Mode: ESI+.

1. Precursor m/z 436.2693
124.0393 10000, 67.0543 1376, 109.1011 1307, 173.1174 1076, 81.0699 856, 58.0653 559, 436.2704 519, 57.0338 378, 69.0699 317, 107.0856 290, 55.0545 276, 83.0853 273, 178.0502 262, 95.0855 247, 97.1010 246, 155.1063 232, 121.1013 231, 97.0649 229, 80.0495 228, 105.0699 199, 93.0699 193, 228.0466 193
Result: Precursor ion composition C24H38NO6+; no structure assigned. RT 309 s.
Fragment ions: 67.0543 = C5H7+; 81.0699 = C6H9+; 109.1011 = C8H13+; 173.1174 = C9H17O3+; 436.2704 = precursor

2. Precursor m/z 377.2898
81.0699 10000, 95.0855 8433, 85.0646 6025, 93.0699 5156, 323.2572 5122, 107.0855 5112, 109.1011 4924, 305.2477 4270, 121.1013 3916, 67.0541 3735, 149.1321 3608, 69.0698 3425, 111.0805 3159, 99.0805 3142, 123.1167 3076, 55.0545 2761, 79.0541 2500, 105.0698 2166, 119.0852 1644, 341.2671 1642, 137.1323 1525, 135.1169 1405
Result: Composition C20H41O6+; not identified further. RT 311 s.
Fragment ions: 55.0545 = C4H7+; 67.0541 = C5H7+; 69.0698 = C5H9+; 79.0541 = C6H7+; 81.0699 = C6H9+; 85.0646 = C5H9O+; 93.0699 = C7H9+; 95.0855 = C7H11+; 99.0805 = C6H11O+; 105.0698 = C8H9+; 107.0855 = C8H11+; 109.1011 = C8H13+; 111.0805 = C7H11O+; 119.0852 = C9H11+; 121.1013 = C9H13+; 123.1167 = C9H15+; 135.1169 = C10H15+; 137.1323 = C10H17+; 149.1321 = C11H17+; 305.2477 = C20H33O2+ (H8O4 lost); 323.2572 = C20H35O3+ (3 H2O lost)

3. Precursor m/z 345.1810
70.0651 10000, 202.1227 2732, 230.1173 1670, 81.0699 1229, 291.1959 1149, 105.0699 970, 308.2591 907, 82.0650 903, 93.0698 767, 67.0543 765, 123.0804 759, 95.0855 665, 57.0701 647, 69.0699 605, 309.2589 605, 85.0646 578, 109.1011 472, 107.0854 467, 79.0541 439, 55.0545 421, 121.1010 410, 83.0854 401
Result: Likely formula C19H24N2O4 ([M+H]+, ion C19H25N2O4+). RT 301 s.
Fragment ions: 55.0545 = C4H7+; 57.0701 = C4H9+; 67.0543 = C5H7+; 69.0699 = C5H9+; 70.0651 = C4H8N+; 79.0541 = C6H7+; 81.0699 = C6H9+; 82.0650 = C5H8N+; 83.0854 = C6H11+; 85.0646 = C5H9O+; 93.0698 = C7H9+; 95.0855 = C7H11+; 105.0699 = C8H9+; 107.0854 = C8H11+; 109.1011 = C8H13+; 121.1010 = C9H13+; 123.0804 = C8H11O+; 202.1227 = C13H16NO+ (C6H9NO3 lost); 230.1173 = C14H16NO2+ (C5H9NO2 lost)
Structure candidates for C19H24N2O4 [M+H]+, most likely first: 0.15 O=C(O)C1CCCN1C(=O)C1CCCN1C(=O)CCc1ccccc1 (in silico); 0.85 other

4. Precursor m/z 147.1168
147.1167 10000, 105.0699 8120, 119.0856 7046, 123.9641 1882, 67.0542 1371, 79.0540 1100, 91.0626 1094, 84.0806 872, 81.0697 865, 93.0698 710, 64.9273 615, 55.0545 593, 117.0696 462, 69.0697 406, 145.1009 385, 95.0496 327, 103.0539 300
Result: Precursor ion composition C11H15+; no structure assigned. RT 312 s.
Fragment ions: 55.0545 = C4H7+ (C7H8 lost); 67.0542 = C5H7+ (C6H8 lost); 69.0697 = C5H9+ (C6H6 lost); 79.0540 = C6H7+ (C5H8 lost); 81.0697 = C6H9+ (C5H6 lost); 93.0698 = C7H9+ (C4H6 lost); 105.0699 = C8H9+ (C3H6 lost); 117.0696 = C9H9+ (C2H6 lost); 119.0856 = C9H11+ (C2H4 lost); 147.1167 = precursor

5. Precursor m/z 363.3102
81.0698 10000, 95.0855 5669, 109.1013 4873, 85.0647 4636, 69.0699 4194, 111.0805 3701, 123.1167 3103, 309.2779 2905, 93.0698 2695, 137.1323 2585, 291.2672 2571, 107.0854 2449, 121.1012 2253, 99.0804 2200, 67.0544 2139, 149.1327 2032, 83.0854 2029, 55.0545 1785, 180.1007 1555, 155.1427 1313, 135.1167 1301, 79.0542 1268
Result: Likely formula C20H42O5 ([M+H]+, ion C20H43O5+). RT 313 s.
Fragment ions: 55.0545 = C4H7+; 67.0544 = C5H7+; 69.0699 = C5H9+; 79.0542 = C6H7+; 81.0698 = C6H9+; 83.0854 = C6H11+; 85.0647 = C5H9O+; 93.0698 = C7H9+; 95.0855 = C7H11+; 99.0804 = C6H11O+; 107.0854 = C8H11+; 109.1013 = C8H13+; 111.0805 = C7H11O+; 121.1012 = C9H13+; 123.1167 = C9H15+; 135.1167 = C10H15+; 137.1323 = C10H17+; 149.1327 = C11H17+; 155.1427 = C10H19O+; 291.2672 = C20H35O+ (H8O4 lost); 309.2779 = C20H37O2+ (3 H2O lost)

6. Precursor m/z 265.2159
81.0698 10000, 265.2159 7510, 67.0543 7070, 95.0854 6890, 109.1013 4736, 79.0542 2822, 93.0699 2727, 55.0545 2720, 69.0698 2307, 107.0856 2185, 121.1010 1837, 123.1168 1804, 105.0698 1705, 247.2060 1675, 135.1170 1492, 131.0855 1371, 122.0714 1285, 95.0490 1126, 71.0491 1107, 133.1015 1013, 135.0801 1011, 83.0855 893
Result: Composition C17H29O2+; not identified further. Likely class: Fatty Acyls. RT 321 s.
Fragment ions: 55.0545 = C4H7+; 67.0543 = C5H7+ (C12H22O2 lost); 69.0698 = C5H9+ (C12H20O2 lost); 71.0491 = C4H7O+ (C13H22O lost); 79.0542 = C6H7+ (C11H22O2 lost); 81.0698 = C6H9+ (C11H20O2 lost); 83.0855 = C6H11+ (C11H18O2 lost); 93.0699 = C7H9+ (C10H20O2 lost); 95.0490 = C6H7O+ (C11H22O lost); 95.0854 = C7H11+ (C10H18O2 lost); 105.0698 = C8H9+ (C9H20O2 lost); 107.0856 = C8H11+ (C9H18O2 lost); 109.1013 = C8H13+ (C9H16O2 lost); 121.1010 = C9H13+ (C8H16O2 lost); 123.1168 = C9H15+ (C8H14O2 lost); 131.0855 = C10H11+ (C7H18O2 lost); 133.1015 = C10H13+ (C7H16O2 lost); 135.0801 = C9H11O+ (C8H18O lost); 135.1170 = C10H15+ (C7H14O2 lost); 247.2060 = C17H27O+ (H2O lost); 265.2159 = precursor

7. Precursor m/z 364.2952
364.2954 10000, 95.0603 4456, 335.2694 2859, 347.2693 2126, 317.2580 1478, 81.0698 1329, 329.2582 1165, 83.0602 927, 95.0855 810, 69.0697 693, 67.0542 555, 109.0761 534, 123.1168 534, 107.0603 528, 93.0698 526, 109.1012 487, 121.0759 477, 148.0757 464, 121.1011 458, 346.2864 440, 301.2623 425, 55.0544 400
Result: Composition C21H38N3O2+; not identified further. RT 293 s.
Fragment ions: 55.0544 = C4H7+; 67.0542 = C5H7+; 69.0697 = C5H9+; 81.0698 = C6H9+; 83.0602 = C4H7N2+; 93.0698 = C7H9+; 95.0603 = C5H7N2+; 95.0855 = C7H11+; 107.0603 = C6H7N2+; 109.0761 = C6H9N2+; 109.1012 = C8H13+; 121.0759 = C7H9N2+; 121.1011 = C9H13+; 123.1168 = C9H15+; 148.0757 = C9H10NO+; 317.2580 = C20H33N2O+ (CH5NO lost); 329.2582 = C21H33N2O+ (H2O + NH3 lost); 335.2694 = C20H35N2O2+ (CH3N lost); 346.2864 = C21H36N3O+ (H2O lost); 347.2693 = C21H35N2O2+ (NH3 lost); 364.2954 = precursor

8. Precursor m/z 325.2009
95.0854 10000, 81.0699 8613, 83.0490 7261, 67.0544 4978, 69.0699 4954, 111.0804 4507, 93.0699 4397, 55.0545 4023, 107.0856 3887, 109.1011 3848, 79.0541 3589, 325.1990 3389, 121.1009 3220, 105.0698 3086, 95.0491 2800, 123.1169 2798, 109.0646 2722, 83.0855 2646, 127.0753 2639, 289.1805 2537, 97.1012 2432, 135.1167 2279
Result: Composition C18H29O5+; not identified further. RT 310 s.
Fragment ions: 55.0545 = C4H7+; 67.0544 = C5H7+; 69.0699 = C5H9+; 79.0541 = C6H7+; 81.0699 = C6H9+; 83.0490 = C5H7O+; 83.0855 = C6H11+; 93.0699 = C7H9+; 95.0491 = C6H7O+; 95.0854 = C7H11+; 97.1012 = C7H13+; 105.0698 = C8H9+; 107.0856 = C8H11+; 109.0646 = C7H9O+; 109.1011 = C8H13+; 111.0804 = C7H11O+; 121.1009 = C9H13+; 123.1169 = C9H15+; 127.0753 = C7H11O2+ (C11H18O3 lost); 135.1167 = C10H15+ (C8H14O5 lost); 289.1805 = C18H25O3+ (2 H2O lost); 325.1990 = precursor

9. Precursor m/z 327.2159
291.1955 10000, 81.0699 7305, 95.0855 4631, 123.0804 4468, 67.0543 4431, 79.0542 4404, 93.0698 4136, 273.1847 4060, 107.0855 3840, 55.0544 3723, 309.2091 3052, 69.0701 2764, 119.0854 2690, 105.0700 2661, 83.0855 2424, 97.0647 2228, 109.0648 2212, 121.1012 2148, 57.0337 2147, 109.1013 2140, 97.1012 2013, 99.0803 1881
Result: Level 4: C18H31O5+. RT 286 s.
Fragment ions: 55.0544 = C4H7+; 57.0337 = C3H5O+; 67.0543 = C5H7+; 69.0701 = C5H9+; 79.0542 = C6H7+; 81.0699 = C6H9+; 83.0855 = C6H11+; 93.0698 = C7H9+; 95.0855 = C7H11+; 97.0647 = C6H9O+; 97.1012 = C7H13+; 99.0803 = C6H11O+; 105.0700 = C8H9+; 107.0855 = C8H11+; 109.0648 = C7H9O+; 109.1013 = C8H13+; 119.0854 = C9H11+; 121.1012 = C9H13+; 123.0804 = C8H11O+; 273.1847 = C18H25O2+ (3 H2O lost); 291.1955 = C18H27O3+ (2 H2O lost)

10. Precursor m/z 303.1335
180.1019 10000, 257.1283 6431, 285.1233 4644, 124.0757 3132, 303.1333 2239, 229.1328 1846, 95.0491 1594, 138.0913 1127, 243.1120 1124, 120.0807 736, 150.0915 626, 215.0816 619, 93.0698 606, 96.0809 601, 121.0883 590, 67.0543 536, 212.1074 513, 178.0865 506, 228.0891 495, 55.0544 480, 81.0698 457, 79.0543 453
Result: Likely formula C16H18N2O4 ([M+H]+, ion C16H19N2O4+). RT 289 s.
Fragment ions: 55.0544 = C4H7+; 67.0543 = C5H7+; 79.0543 = C6H7+; 81.0698 = C6H9+; 93.0698 = C7H9+; 95.0491 = C6H7O+; 96.0809 = C6H10N+; 120.0807 = C8H10N+ (C8H9NO4 lost); 124.0757 = C7H10NO+ (C9H9NO3 lost); 138.0913 = C8H12NO+ (C8H7NO3 lost); 150.0915 = C9H12NO+ (C7H7NO3 lost); 178.0865 = C10H12NO2+ (C6H7NO2 lost); 180.1019 = C10H14NO2+ (C6H5NO2 lost); 212.1074 = C14H14NO+ (C2H5NO3 lost); 215.0816 = C12H11N2O2+ (C4H8O2 lost); 229.1328 = C14H17N2O+ (C2H2O3 lost); 243.1120 = C14H15N2O2+ (C2H4O2 lost); 257.1283 = C15H17N2O2+ (CH2O2 lost); 285.1233 = C16H17N2O3+ (H2O lost); 303.1333 = precursor

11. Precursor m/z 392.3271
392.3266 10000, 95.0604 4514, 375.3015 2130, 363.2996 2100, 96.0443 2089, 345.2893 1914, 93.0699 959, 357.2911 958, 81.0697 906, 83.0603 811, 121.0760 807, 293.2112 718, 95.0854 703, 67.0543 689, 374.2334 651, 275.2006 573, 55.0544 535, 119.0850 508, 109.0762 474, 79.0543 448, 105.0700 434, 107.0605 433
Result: Tentative composition C23H42N3O2+. RT 319 s.
Fragment ions: 55.0544 = C4H7+; 67.0543 = C5H7+; 79.0543 = C6H7+; 81.0697 = C6H9+; 83.0603 = C4H7N2+; 93.0699 = C7H9+; 95.0604 = C5H7N2+; 95.0854 = C7H11+; 96.0443 = C5H6NO+; 105.0700 = C8H9+; 107.0605 = C6H7N2+; 109.0762 = C6H9N2+; 119.0850 = C9H11+; 121.0760 = C7H9N2+; 275.2006 = C18H27O2+ (C5H15N3 lost); 345.2893 = C22H37N2O+ (CH5NO lost); 357.2911 = C23H37N2O+ (H2O + NH3 lost); 363.2996 = C22H39N2O2+ (CH3N lost); 375.3015 = C23H39N2O2+ (NH3 lost); 392.3266 = precursor

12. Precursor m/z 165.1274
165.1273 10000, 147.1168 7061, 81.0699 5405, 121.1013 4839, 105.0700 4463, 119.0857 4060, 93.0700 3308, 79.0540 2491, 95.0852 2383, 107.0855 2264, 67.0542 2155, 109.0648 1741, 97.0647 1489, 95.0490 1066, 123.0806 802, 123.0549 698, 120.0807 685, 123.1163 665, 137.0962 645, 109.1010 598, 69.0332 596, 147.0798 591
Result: Composition C11H17O+; not identified further. Likely class: Organooxygen compounds. Possibly formed in the source. RT 313 s.
Fragment ions: 67.0542 = C5H7+ (C6H10O lost); 69.0332 = C4H5O+ (C7H12 lost); 79.0540 = C6H7+ (C5H10O lost); 81.0699 = C6H9+ (C5H8O lost); 93.0700 = C7H9+ (C4H8O lost); 95.0490 = C6H7O+ (C5H10 lost); 95.0852 = C7H11+ (C4H6O lost); 97.0647 = C6H9O+ (C5H8 lost); 105.0700 = C8H9+ (C3H8O lost); 107.0855 = C8H11+ (C3H6O lost); 109.0648 = C7H9O+ (C4H8 lost); 109.1010 = C8H13+ (C3H4O lost); 119.0857 = C9H11+ (C2H6O lost); 121.1013 = C9H13+ (C2H4O lost); 123.0806 = C8H11O+ (C3H6 lost); 123.1163 = C9H15+ (C2H2O lost); 137.0962 = C9H13O+ (C2H4 lost); 147.1168 = C11H15+ (H2O lost); 165.1273 = precursor

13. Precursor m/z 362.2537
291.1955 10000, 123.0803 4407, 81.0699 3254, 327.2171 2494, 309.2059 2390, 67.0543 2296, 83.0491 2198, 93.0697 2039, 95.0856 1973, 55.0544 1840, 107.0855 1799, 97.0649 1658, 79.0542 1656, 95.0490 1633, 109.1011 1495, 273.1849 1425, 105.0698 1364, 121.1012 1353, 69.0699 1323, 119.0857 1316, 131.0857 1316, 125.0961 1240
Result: Composition C18H36NO6+; not identified further. RT 297 s.
Fragment ions: 55.0544 = C4H7+; 67.0543 = C5H7+; 69.0699 = C5H9+; 79.0542 = C6H7+; 81.0699 = C6H9+; 83.0491 = C5H7O+; 93.0697 = C7H9+; 95.0490 = C6H7O+; 95.0856 = C7H11+; 97.0649 = C6H9O+; 105.0698 = C8H9+; 107.0855 = C8H11+; 109.1011 = C8H13+; 119.0857 = C9H11+; 121.1012 = C9H13+; 123.0803 = C8H11O+; 125.0961 = C8H13O+; 131.0857 = C10H11+; 273.1849 = C18H25O2+ (H11NO4 lost); 291.1955 = C18H27O3+ (H9NO3 lost); 309.2059 = C18H29O4+ (2 H2O + NH3 lost); 327.2171 = C18H31O5+ (H2O + NH3 lost)

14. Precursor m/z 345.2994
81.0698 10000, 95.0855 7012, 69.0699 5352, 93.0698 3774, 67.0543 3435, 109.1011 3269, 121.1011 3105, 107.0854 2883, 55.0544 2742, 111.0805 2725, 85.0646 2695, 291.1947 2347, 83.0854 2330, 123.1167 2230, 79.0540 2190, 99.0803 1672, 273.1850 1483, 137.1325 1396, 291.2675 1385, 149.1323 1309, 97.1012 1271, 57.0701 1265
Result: Level 3: related to FA 18:1;O2, with +C2H6 (+30.0470 Da). (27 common, 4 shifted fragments) Ion C20H41O4+, neutral C20H40O4. The link is tentative. RT 313 s.
Fragment ions: 55.0544 = C4H7+; 57.0701 = C4H9+; 67.0543 = C5H7+; 69.0699 = C5H9+; 79.0540 = C6H7+; 81.0698 = C6H9+; 83.0854 = C6H11+; 85.0646 = C5H9O+; 93.0698 = C7H9+; 95.0855 = C7H11+; 97.1012 = C7H13+; 99.0803 = C6H11O+; 107.0854 = C8H11+; 109.1011 = C8H13+; 111.0805 = C7H11O+; 121.1011 = C9H13+; 123.1167 = C9H15+; 137.1325 = C10H17+; 149.1323 = C11H17+ (C9H24O4 lost); 291.2675 = C20H35O+ (3 H2O lost)

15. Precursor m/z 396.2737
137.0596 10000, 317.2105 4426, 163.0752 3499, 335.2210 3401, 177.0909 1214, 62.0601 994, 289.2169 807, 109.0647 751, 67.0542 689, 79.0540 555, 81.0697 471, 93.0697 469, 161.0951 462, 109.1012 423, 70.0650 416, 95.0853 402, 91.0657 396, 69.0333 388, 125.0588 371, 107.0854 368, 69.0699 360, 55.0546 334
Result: Composition C22H38NO5+; not identified further. RT 317 s.
Fragment ions: 62.0601 = C2H8NO+; 67.0542 = C5H7+; 70.0650 = C4H8N+; 79.0540 = C6H7+; 81.0697 = C6H9+; 93.0697 = C7H9+; 95.0853 = C7H11+; 109.0647 = C7H9O+; 109.1012 = C8H13+; 137.0596 = C8H9O2+; 161.0951 = C11H13O+; 163.0752 = C10H11O2+; 177.0909 = C11H13O2+; 289.2169 = C19H29O2+ (C3H9NO3 lost); 317.2105 = C20H29O3+ (C2H9NO2 lost); 335.2210 = C20H31O4+ (C2H7NO lost)

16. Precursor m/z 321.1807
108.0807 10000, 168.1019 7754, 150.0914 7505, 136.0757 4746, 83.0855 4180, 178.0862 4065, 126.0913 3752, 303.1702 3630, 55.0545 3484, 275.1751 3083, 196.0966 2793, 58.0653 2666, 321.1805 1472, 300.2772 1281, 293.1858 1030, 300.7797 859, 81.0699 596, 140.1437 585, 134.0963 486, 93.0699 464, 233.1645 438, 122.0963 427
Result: Likely formula C17H24N2O4 ([M+H]+, ion C17H25N2O4+). RT 291 s.
Fragment ions: 55.0545 = C4H7+; 58.0653 = C3H8N+; 81.0699 = C6H9+; 83.0855 = C6H11+; 93.0699 = C7H9+; 108.0807 = C7H10N+; 122.0963 = C8H12N+ (C9H13NO4 lost); 126.0913 = C7H12NO+ (C10H13NO3 lost); 134.0963 = C9H12N+ (C8H13NO4 lost); 136.0757 = C8H10NO+ (C9H15NO3 lost); 140.1437 = C9H18N+ (C8H7NO4 lost); 150.0914 = C9H12NO+ (C8H13NO3 lost); 168.1019 = C9H14NO2+ (C8H11NO2 lost); 178.0862 = C10H12NO2+ (C7H13NO2 lost); 196.0966 = C10H14NO3+ (C7H11NO lost); 233.1645 = C14H21N2O+ (C3H4O3 lost); 275.1751 = C16H23N2O2+ (CH2O2 lost); 293.1858 = C16H25N2O3+ (CO lost); 303.1702 = C17H23N2O3+ (H2O lost); 321.1805 = precursor

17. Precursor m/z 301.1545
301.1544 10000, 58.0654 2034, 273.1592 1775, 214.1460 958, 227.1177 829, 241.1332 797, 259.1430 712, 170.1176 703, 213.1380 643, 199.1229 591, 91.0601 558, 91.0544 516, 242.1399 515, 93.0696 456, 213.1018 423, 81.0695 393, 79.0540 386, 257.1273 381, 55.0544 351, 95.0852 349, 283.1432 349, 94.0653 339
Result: Tentative composition C17H21N2O3+. RT 317 s.
Fragment ions: 55.0544 = C4H7+; 58.0654 = C3H8N+; 79.0540 = C6H7+; 81.0695 = C6H9+; 91.0544 = C7H7+; 93.0696 = C7H9+; 94.0653 = C6H8N+; 95.0852 = C7H11+; 170.1176 = C9H16NO2+ (C8H5NO lost); 199.1229 = C13H15N2+ (C4H6O3 lost); 213.1018 = C13H13N2O+ (C4H8O2 lost); 213.1380 = C14H17N2+ (C3H4O3 lost); 214.1460 = C14H18N2+•; 227.1177 = C14H15N2O+ (C3H6O2 lost); 241.1332 = C15H17N2O+ (C2H4O2 lost); 273.1592 = C16H21N2O2+ (CO lost); 283.1432 = C17H19N2O2+ (H2O lost); 301.1544 = precursor

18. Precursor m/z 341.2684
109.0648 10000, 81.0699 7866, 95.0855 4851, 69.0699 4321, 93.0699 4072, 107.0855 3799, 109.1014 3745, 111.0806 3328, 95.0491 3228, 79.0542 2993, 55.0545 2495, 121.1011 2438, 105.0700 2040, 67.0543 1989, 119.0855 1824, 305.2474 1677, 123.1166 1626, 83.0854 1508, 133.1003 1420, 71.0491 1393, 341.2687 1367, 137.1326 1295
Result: Composition C20H37O4+; not identified further. RT 319 s.
Fragment ions: 55.0545 = C4H7+; 67.0543 = C5H7+; 69.0699 = C5H9+; 71.0491 = C4H7O+; 79.0542 = C6H7+; 81.0699 = C6H9+; 83.0854 = C6H11+; 93.0699 = C7H9+; 95.0491 = C6H7O+; 95.0855 = C7H11+; 105.0700 = C8H9+; 107.0855 = C8H11+; 109.0648 = C7H9O+; 109.1014 = C8H13+; 111.0806 = C7H11O+; 119.0855 = C9H11+; 121.1011 = C9H13+; 123.1166 = C9H15+; 133.1003 = C10H13+; 137.1326 = C10H17+; 305.2474 = C20H33O2+ (2 H2O lost); 341.2687 = precursor

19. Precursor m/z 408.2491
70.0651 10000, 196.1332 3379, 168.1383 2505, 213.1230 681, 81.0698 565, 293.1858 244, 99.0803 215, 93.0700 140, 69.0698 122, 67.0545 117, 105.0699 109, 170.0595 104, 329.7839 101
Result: Likely formula C21H33N3O5 ([M+H]+, ion C21H34N3O5+). RT 294 s.
Fragment ions: 70.0651 = C4H8N+; 81.0698 = C6H9+; 168.1383 = C10H18NO+; 196.1332 = C11H18NO2+; 213.1230 = C10H17N2O3+ (C11H17NO2 lost)
Structure candidates for C21H33N3O5 [M+H]+, most likely first: 0.20 CC(C)CCC(=O)N1CCCC1C(=O)N1CCCC1C(=O)N1CCCC1C(=O)O (in silico); 0.80 other

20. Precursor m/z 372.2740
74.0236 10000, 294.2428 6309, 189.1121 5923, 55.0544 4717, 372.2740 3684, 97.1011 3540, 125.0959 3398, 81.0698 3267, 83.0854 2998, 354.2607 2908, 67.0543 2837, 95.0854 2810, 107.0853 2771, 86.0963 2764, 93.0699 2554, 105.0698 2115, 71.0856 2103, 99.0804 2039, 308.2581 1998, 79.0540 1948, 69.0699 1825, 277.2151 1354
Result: Likely formula C20H37NO5 ([M+H]+, ion C20H38NO5+). RT 305 s.
Fragment ions: 55.0544 = C4H7+; 67.0543 = C5H7+; 69.0699 = C5H9+; 71.0856 = C5H11+; 74.0236 = C2H4NO2+; 79.0540 = C6H7+; 81.0698 = C6H9+; 83.0854 = C6H11+; 86.0963 = C5H12N+; 93.0699 = C7H9+; 95.0854 = C7H11+; 97.1011 = C7H13+; 99.0804 = C6H11O+; 105.0698 = C8H9+; 107.0853 = C8H11+; 125.0959 = C8H13O+; 189.1121 = C9H17O4+ (C11H21NO lost); 277.2151 = C18H29O2+ (C2H9NO3 lost); 294.2428 = C18H32NO2+ (C2H6O3 lost); 308.2581 = C19H34NO2+ (CH2O2 + H2O lost); 372.2740 = precursor

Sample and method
Source: Mus musculus
Mass spectrometer: Q Exactive
Genotype: heterozygous Baat knockout
Material: feces
Extract: 70% methanol
Dataset: BAAT knockout mouse metabolome
